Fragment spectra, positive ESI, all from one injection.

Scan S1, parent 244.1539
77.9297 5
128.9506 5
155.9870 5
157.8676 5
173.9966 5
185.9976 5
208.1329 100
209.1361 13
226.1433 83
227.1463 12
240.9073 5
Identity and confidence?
The ion is C12H22NO4+. (p = 0.99). Retention time: 26 s.
Fragment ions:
226.1433 C12H20NO3+ (loss of H2O)
208.1329 C12H18NO2+ (loss of 2 H2O)

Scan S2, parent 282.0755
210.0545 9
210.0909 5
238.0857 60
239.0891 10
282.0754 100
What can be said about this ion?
The ion is C16H12NO4+. (p = 0.98). Retention time: 30 s.
Fragment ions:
282.0754 C16H12NO4+ (precursor)
238.0857 C15H12NO2+ (loss of CO2)
210.0909 C14H12NO+ (loss of C2O3)
210.0545 C13H8NO2+ (loss of C3H4O2)

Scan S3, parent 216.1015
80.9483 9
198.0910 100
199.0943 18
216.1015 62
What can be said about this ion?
Likely formula C13H13NO2 ([M+H]+, ion C13H14NO2+). (p = 0.94). Retention time: 42 s.
Fragment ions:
216.1015 C13H14NO2+ (precursor)
198.0910 C13H12NO+ (loss of H2O)

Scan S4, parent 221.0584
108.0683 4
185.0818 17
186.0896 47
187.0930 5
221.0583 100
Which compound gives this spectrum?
Likely formula C10H9ClN4 ([M+H]+, ion C10H10ClN4+). (p = 0.98). Retention time: 54 s.
Ranked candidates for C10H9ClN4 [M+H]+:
15% 4-N-(6-chloropyridazin-3-yl)benzene-1,4-diamine, Nc1ccc(Nc2ccc(Cl)nn2)cc1
4% 4-N-(5-chloropyrimidin-2-yl)benzene-1,4-diamine, Nc1ccc(Nc2ncc(Cl)cn2)cc1
3% Nc1ccc(Nc2nccc(Cl)n2)cc1 (in silico)
78% other
Fragment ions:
221.0583 C10H10ClN4+ (precursor)
186.0896 C10H10N4+•
185.0818 C10H9N4+ (loss of HCl)

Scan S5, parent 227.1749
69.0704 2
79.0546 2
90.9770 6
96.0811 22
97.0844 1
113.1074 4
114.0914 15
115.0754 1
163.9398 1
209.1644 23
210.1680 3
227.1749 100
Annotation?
The ion is C12H23N2O2+. (p = 0.99). Retention time: 54 s.
Fragment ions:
227.1749 C12H23N2O2+ (precursor)
209.1644 C12H21N2O+ (loss of H2O)
115.0754 C6H11O2+
114.0914 C6H12NO+
113.1074 C6H13N2+
96.0811 C6H10N+
79.0546 C6H7+
69.0704 C5H9+

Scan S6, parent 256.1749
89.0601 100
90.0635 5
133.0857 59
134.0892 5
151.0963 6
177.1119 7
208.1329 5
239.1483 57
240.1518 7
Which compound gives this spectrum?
Tentative: pentaethylene glycol (C10H22O6, [M+NH4]+), OCCOCCOCCOCCOCCO, or a close isomer. Retention time: 55 s.
Fragment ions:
177.1119 C8H17O4+ (loss of C2H9NO2)
133.0857 C6H13O3+
89.0601 C4H9O2+

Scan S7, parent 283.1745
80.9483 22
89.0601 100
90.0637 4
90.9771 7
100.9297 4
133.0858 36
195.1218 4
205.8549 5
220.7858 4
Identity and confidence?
Hexaethylene glycol, OCCOCCOCCOCCOCCOCCO; C12H26O7, [M+H]+. No standard was run. Likely class: Organooxygen compounds. (p = 0.94). Retention time: 109 s.
Ranked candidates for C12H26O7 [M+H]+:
94% Hexaethylene glycol, OCCOCCOCCOCCOCCOCCO
6% other
Fragment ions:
195.1218 C8H19O5+ (piece *OCCOCCOCCOCCO)
133.0858 C6H13O3+ (piece *CCOCCOCCO)
89.0601 C4H9O2+ (piece *CCOCCO)

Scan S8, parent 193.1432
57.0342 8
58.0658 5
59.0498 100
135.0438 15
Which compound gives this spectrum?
Likely formula C9H20O4 ([M+H]+, ion C9H21O4+). Likely class: Organooxygen compounds. (p = 0.98). Retention time: 122 s.
Ranked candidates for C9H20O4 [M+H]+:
34% 2-[2-(2-hydroxypropoxy)propoxy]propan-1-ol, CC(O)COC(C)COC(C)CO
28% 3-[3-(3-hydroxypropoxy)propoxy]propan-1-ol, OCCCOCCCOCCCO
5% 1-[2-(2-hydroxypropoxy)propoxy]propan-2-ol, CC(O)COCC(C)OCC(C)O
33% other
Fragment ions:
59.0498 C3H7O+
57.0342 C3H5O+

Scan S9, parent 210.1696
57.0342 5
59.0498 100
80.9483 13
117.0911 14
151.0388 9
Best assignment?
Likely formula C9H20O4 ([M+NH4]+, ion C9H24NO4+). Likely class: Organooxygen compounds. (p = 0.98). Retention time: 128 s.
Ranked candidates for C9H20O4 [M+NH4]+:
23% 2-[2-(2-hydroxypropoxy)propoxy]propan-1-ol, CC(O)COC(C)COC(C)CO
9% 3-[3-(3-hydroxypropoxy)propoxy]propan-1-ol, OCCCOCCCOCCCO
3% 1-[2-(2-hydroxypropoxy)propoxy]propan-2-ol, CC(O)COCC(C)OCC(C)O
65% other
Fragment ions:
117.0911 C6H13O2+ (loss of C3H11NO2)
59.0498 C3H7O+
57.0342 C3H5O+

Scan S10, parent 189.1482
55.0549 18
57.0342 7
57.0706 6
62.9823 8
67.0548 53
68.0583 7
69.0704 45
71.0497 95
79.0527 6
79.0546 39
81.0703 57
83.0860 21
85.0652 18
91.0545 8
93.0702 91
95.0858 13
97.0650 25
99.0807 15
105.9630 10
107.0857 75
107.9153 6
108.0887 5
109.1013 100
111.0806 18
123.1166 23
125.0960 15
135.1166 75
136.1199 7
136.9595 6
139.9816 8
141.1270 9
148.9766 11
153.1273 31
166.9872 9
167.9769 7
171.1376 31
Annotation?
Likely formula C10H20O3 ([M+H]+, ion C10H21O3+). (p = 0.95). Retention time: 129 s.
Fragment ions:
171.1376 C10H19O2+ (loss of H2O)
153.1273 C10H17O+ (loss of 2 H2O)
141.1270 C9H17O+ (loss of CH4O2)
135.1166 C10H15+ (loss of 3 H2O)
125.0960 C8H13O+ (loss of C2H8O2)
123.1166 C9H15+ (loss of CH6O3)
111.0806 C7H11O+ (loss of C3H10O2)
109.1013 C8H13+ (loss of C2H8O3)
107.0857 C8H11+ (loss of C2H10O3)
99.0807 C6H11O+ (loss of C4H10O2)
97.0650 C6H9O+ (loss of C4H12O2)
95.0858 C7H11+ (loss of C3H10O3)
93.0702 C7H9+ (loss of C3H12O3)
91.0545 C7H7+ (loss of C3H14O3)
85.0652 C5H9O+
83.0860 C6H11+
81.0703 C6H9+
79.0546 C6H7+
71.0497 C4H7O+
69.0704 C5H9+
67.0548 C5H7+
57.0706 C4H9+
57.0342 C3H5O+
55.0549 C4H7+

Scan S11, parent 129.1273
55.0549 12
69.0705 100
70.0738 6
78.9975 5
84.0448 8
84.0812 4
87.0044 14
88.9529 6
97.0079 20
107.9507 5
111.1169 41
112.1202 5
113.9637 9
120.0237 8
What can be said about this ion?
Likely formula C8H16O ([M+H]+, ion C8H17O+). (p = 0.92). Retention time: 132 s.
Fragment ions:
111.1169 C8H15+ (loss of H2O)
69.0705 C5H9+ (loss of C3H8O)
55.0549 C4H7+ (loss of C4H10O)

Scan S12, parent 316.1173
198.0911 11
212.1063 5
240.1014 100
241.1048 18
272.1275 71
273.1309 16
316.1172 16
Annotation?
Ion formula probably C17H18NO5+. (p = 0.52). Retention time: 135 s.
Fragment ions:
316.1172 C17H18NO5+ (precursor)
272.1275 C16H18NO3+ (loss of CO2)
240.1014 C15H14NO2+ (loss of C2H4O3)
212.1063 C14H14NO+
198.0911 C13H12NO+

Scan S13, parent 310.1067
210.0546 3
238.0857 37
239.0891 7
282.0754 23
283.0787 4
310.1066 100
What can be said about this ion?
Ion formula probably C18H16NO4+. (p = 0.58). Retention time: 144 s.
Fragment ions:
310.1066 C18H16NO4+ (precursor)
282.0754 C16H12NO4+ (loss of C2H4)
238.0857 C15H12NO2+ (loss of C3H4O2)
210.0546 C13H8NO2+

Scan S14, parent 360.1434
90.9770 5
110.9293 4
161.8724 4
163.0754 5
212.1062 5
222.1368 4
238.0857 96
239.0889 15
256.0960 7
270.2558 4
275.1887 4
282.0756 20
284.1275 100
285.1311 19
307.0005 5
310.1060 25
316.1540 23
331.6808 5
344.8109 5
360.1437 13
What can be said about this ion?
Likely formula C19H21NO6 ([M+H]+, ion C19H22NO6+). (p = 0.95). Retention time: 147 s.
Fragment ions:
360.1437 C19H22NO6+ (precursor)
316.1540 C18H22NO4+ (loss of CO2)
284.1275 C17H18NO3+ (loss of C2H4O3)
282.0756 C16H12NO4+ (loss of C3H10O2)
256.0960 C15H14NO3+
238.0857 C15H12NO2+
212.1062 C14H14NO+
163.0754 C10H11O2+

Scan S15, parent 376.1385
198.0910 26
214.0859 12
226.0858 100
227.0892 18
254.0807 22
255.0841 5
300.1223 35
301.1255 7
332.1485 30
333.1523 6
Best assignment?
The ion is C19H22NO7+. (p = 0.99). Retention time: 152 s.
Fragment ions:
332.1485 C18H22NO5+ (loss of CO2)
300.1223 C17H18NO4+ (loss of C2H4O3)
254.0807 C15H12NO3+
226.0858 C14H12NO2+
214.0859 C13H12NO2+
198.0910 C13H12NO+

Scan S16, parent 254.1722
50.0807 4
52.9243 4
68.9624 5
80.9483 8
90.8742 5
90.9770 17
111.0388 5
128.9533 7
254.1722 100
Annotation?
Unknown. Retention time: 159 s.

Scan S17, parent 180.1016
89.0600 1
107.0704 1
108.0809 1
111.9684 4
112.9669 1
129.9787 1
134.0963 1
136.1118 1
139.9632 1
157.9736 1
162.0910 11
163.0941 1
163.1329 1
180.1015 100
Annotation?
Likely formula C10H13NO2 ([M+H]+, ion C10H14NO2+). (p = 0.94). Retention time: 160 s.
Fragment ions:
180.1015 C10H14NO2+ (precursor)
162.0910 C10H12NO+ (loss of H2O)
136.1118 C9H14N+ (loss of CO2)
134.0963 C9H12N+ (loss of CH2O2)
108.0809 C7H10N+ (loss of C3H4O2)

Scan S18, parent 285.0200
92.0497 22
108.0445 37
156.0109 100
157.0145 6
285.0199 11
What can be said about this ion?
[M+H]+, C10H9ClN4O2S, c1cc(NS(=O)(=O)c2ccc(N)cc2)nnc1Cl, Sulfachloropyridazine [level 2] Alternative with the same formula: Sulfaclozine (Nc1ccc(S(=O)(=O)Nc2cncc(Cl)n2)cc1). Retention time: 165 s.
Fragment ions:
285.0199 C10H10ClN4O2S+ (precursor)
156.0109 C6H6NO2S+
108.0445 C6H6NO+
92.0497 C6H6N+

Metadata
Acquired on: Q Exactive
Study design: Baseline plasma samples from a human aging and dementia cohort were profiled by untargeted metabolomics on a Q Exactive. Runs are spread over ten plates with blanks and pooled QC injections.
Run type: pooled QC
Title: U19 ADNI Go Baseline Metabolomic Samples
